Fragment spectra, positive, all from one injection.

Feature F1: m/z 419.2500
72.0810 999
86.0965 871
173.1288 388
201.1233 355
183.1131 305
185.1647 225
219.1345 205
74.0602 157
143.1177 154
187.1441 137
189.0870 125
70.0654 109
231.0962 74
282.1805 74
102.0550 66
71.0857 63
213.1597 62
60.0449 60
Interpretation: Fragment formulas: 86.0965 C5H12N+, 72.0810 C4H10N+. Ion C18H35N4O7+, likely [M+H]+ of C18H34N4O7; structure open. Retention time: 0.8 min.

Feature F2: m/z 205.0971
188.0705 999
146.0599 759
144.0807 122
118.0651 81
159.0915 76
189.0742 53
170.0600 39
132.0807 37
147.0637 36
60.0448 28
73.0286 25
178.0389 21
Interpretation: Peaks explained: 188.0705 C11H10NO2+, 146.0599 C9H8NO+. Level 2: Tryptophan | C11H12N2O2 | [M+H]+ | NC(Cc1c[nH]c2ccccc12)C(=O)O Alternative with the same formula: O=C(O)CNCc1c[nH]c2ccccc12. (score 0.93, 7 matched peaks). Retention time: 0.8 min.

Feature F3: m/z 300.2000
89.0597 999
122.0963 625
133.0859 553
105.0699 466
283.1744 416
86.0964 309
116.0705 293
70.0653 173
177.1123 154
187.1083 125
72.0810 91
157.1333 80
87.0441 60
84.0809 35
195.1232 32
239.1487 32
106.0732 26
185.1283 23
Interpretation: Fragment formulas: 133.0859 C6H13O3+, 89.0597 C4H9O2+. The ion is C12H30NO7+. Retention time: 0.7 min.

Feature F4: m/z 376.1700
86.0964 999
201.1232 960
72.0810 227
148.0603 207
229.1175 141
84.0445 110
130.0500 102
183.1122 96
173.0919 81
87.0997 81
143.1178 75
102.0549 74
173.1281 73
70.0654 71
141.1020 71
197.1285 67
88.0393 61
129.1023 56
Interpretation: Fragment formulas: 201.1232 C9H17N2O3+, 86.0964 C5H12N+, 72.0810 C4H10N+. Ion C15H26N3O8+, likely [M+H]+ of C15H25N3O8; structure open. Retention time: 0.6 min.
Candidates for C15H25N3O8 [M+H]+, with the chance of each: Asp-Ile-Glu, CCC(C)C(NC(=O)C(N)CC(=O)O)C(=O)NC(CCC(=O)O)C(=O)O, p=0.07; Asp-Leu-Glu, CC(C)CC(NC(=O)C(N)CC(=O)O)C(=O)NC(CCC(=O)O)C(=O)O, p=0.05; other, p=0.88

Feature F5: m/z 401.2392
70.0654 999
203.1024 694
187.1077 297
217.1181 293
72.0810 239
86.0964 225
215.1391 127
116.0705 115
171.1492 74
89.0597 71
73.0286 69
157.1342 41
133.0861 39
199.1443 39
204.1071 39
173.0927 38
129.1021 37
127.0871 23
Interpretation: Main product ions: 217.1181 C9H17N2O4+, 203.1024 C8H15N2O4+, 187.1077 C8H15N2O3+, 86.0964 C5H12N+, 72.0810 C4H10N+, 70.0654 C4H8N+. Ion C18H33N4O6+, likely [M+H]+ of C18H32N4O6; structure open. Retention time: 0.6 min.

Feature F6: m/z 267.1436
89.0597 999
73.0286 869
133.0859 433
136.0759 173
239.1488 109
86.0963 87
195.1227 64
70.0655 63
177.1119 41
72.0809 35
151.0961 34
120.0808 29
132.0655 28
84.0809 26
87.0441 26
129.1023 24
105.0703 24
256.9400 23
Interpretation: Peaks explained: 239.1488 C10H23O6+, 195.1227 C8H19O5+, 177.1119 C8H17O4+, 133.0859 C6H13O3+, 89.0597 C4H9O2+, 73.0286 C3H5O2+. Ion C11H23O7+, likely [M+H]+ of C11H22O7; structure open. Retention time: 0.8 min.
Candidates for C11H22O7 [M+H]+, with the chance of each: O=COCCOCCOCCOCCOCCO (in silico), p=0.22; other, p=0.78

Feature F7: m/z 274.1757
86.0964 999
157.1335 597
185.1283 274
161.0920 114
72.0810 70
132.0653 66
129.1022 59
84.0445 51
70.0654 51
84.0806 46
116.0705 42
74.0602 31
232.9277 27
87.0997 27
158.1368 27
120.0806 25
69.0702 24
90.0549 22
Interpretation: Fragments: 185.1283 C9H17N2O2+, 161.0920 C6H13N2O3+, 157.1335 C8H17N2O+, 86.0964 C5H12N+. Ion C12H24N3O4+, likely [M+H]+ of C12H23N3O4; structure open. Likely class: Polypeptides. Retention time: 0.5 min.
Candidates for C12H23N3O4 [M+H]+, with the chance of each: Ile-Ala-Ala, CCC(C)C(N)C(=O)NC(C)C(=O)NC(C)C(=O)O, p=0.15; Leu-Ala-Ala, CC(C)CC(N)C(=O)NC(C)C(=O)NC(C)C(=O)O, p=0.11; other, p=0.74

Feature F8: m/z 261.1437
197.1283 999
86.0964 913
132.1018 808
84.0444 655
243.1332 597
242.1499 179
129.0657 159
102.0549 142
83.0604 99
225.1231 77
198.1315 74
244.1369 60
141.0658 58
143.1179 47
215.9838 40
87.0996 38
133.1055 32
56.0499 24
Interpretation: Peaks explained: 243.1332 C11H19N2O4+, 197.1283 C10H17N2O2+, 132.1018 C6H14NO2+, 129.0657 C5H9N2O2+, 86.0964 C5H12N+, 84.0444 C4H6NO+. Ion C11H21N2O5+, likely [M+H]+ of C11H20N2O5; structure open. Likely class: Carboxylic acids and derivatives. Retention time: 0.6 min.
Candidates for C11H20N2O5 [M+H]+, with the chance of each: glutamylisoleucine, CCC(C)C(NC(=O)C(N)CCC(=O)O)C(=O)O, p=0.43; Glu-Leu, CC(C)CC(NC(=O)C(N)CCC(=O)O)C(=O)O, p=0.03; gamma-Glu-Ile, CCC(C)C(NC(=O)CCC(N)C(=O)O)C(=O)O, p=0.03; other, p=0.51

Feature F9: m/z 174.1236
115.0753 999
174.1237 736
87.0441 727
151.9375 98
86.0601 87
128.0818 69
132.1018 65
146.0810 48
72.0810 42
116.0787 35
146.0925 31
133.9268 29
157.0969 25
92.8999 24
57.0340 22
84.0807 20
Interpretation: Fragments: 115.0753 C6H11O2+, 87.0441 C4H7O2+, 86.0601 C4H8NO+. Ion C7H16N3O2+, likely [M+H]+ of C7H15N3O2; structure open. Retention time: 0.5 min.
Candidates for C7H15N3O2 [M+H]+, with the chance of each: ethyl 4-(diaminomethylideneamino)butanoate, CCOC(=O)CCCNC(=N)N (in silico), p=0.17; other, p=0.83

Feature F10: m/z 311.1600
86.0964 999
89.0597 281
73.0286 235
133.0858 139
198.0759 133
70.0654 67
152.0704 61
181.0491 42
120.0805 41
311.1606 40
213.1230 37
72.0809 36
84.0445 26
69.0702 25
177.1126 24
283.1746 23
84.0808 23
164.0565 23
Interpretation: Fragments: 133.0858 C6H13O3+, 89.0597 C4H9O2+, 86.0964 C5H12N+, 73.0286 C3H5O2+. Ion C15H23N2O5+, likely [M+H]+ of C15H22N2O5; structure open. Retention time: 0.6 min.
Candidates for C15H22N2O5 [M+H]+, with the chance of each: CC(C)CC(N)C(=O)NC(Cc1ccc(O)c(O)c1)C(=O)O, p=0.09; CCC(C)C(N)C(=O)NC(Cc1ccc(O)c(O)c1)C(=O)O (in silico), p=0.03; other, p=0.88

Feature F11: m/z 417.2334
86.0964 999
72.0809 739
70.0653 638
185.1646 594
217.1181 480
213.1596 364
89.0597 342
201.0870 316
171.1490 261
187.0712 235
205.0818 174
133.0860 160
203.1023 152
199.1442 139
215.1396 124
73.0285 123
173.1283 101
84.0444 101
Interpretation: Assigned ions: 86.0964 C5H12N+, 72.0809 C4H10N+. Ion C18H33N4O7+, likely [M+H]+ of C18H32N4O7; structure open. Retention time: 0.6 min.

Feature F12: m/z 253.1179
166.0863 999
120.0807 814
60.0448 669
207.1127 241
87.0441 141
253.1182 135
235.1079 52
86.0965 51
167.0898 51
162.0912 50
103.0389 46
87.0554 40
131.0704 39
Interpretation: Neutral losses: C3H5NO2 (a serine residue) to 166.0863. Diagnostic: 120.0807 phenylalanine immonium. [M+H]+ of C12H16N2O4. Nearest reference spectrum Ser-phe, NC(CO)C(=O)NC(Cc1ccccc1)C(=O)O; the fit is partial, so an isomer is as likely. Retention time: 0.7 min.

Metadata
Source given for the study: environmental samples
MS platform: Q Exactive
Preparation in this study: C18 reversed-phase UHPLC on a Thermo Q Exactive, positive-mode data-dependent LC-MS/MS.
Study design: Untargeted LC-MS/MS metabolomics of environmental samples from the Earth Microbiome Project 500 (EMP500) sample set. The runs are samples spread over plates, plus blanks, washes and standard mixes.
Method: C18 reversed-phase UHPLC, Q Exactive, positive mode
Project: EMP 500 Metabolomics
